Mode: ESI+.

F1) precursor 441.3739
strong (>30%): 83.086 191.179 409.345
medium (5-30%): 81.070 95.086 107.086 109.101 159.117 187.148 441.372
Ion formula C30H49O2+; adduct and structure open. (p = 1.00). RT 5.9 min.
Annotated peaks: 81.070 = C6H9+; 83.086 = C6H11+; 95.086 = C7H11+; 107.086 = C8H11+; 109.101 = C8H13+; 159.117 = C12H15+; 187.148 = C14H19+; 191.179 = C14H23+; 409.345 = C29H45O+; 441.372 = C30H49O2+ (precursor)

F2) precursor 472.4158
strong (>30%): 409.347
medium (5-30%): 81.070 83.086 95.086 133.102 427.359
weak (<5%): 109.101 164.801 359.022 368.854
Best ion formula, uncertain: C31H54NO2+. (p = 0.78). RT 6.0 min.
Annotated peaks: 81.070 = C6H9+; 83.086 = C6H11+; 95.086 = C7H11+; 109.101 = C8H13+; 133.102 = C10H13+; 409.347 = C29H45O+; 427.359 = C29H47O2+

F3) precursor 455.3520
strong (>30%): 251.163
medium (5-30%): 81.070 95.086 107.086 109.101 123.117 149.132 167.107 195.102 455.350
Ion formula C30H47O3+; adduct and structure open. (p = 1.00). RT 6.0 min.
Structure candidates for C30H46O3 [M+H]+, most likely first: 20% CC1=CCCC2(CC(CC(C)C)C3=C(O2)C(C)(C)C(=O)C(C)(C)C3=O)C2CC(C)(C)C2CC1; 16% C=C1CCCC2(C)OC3=C(C(=O)C(C)(C)C(=O)C3(C)C)C(CC(C)C)C2CC2C1CC2(C)C; 12% CC(C)CC1C2=C(OC3(C)C=C4C(C(C)C)CCC(C)C4CC13)C(C)(C)C(=O)C(C)(C)C2=O; 7% C=C1CCC2C(CC(C)C)C3=C(OC2(C)CCC2C1CC2(C)C)C(C)(C)C(=O)C(C)(C)C3=O; 45% not listed
Annotated peaks: 81.070 = C6H9+; 95.086 = C7H11+; 107.086 = C8H11+; 109.101 = C8H13+; 123.117 = C9H15+; 149.132 = C11H17+; 167.107 = C10H15O2+; 195.102 = C11H15O3+; 251.163 = C15H23O3+; 455.350 = C30H47O3+ (precursor)

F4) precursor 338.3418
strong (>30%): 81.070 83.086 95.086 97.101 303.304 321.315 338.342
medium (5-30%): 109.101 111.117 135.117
Ion formula C22H44NO+; adduct and structure open. Class: Fatty Acyls. May be an in-source fragment. (p = 1.00). RT 6.2 min.
Annotated peaks: 81.070 = C6H9+; 83.086 = C6H11+; 95.086 = C7H11+; 97.101 = C7H13+; 109.101 = C8H13+; 111.117 = C8H15+; 135.117 = C10H15+; 303.304 = C22H39+; 321.315 = C22H41O+; 338.342 = C22H44NO+ (precursor)

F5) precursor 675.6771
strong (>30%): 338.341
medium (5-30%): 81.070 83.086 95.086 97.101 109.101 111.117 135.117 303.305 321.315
Ion formula C44H87N2O2+; adduct and structure open. Class: Fatty Acyls. (p = 0.99). RT 6.2 min.
Annotated peaks: 81.070 = C6H9+; 83.086 = C6H11+; 95.086 = C7H11+; 97.101 = C7H13+; 109.101 = C8H13+; 111.117 = C8H15+; 135.117 = C10H15+; 303.305 = C22H39+; 321.315 = C22H41O+; 338.341 = C22H44NO+

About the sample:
Sample origin: Cucumis melo
Mass spectrometer: Q Exactive
Material: root
Treatment: Pseudomonas 3610
Dataset: bacterized plants
Accession: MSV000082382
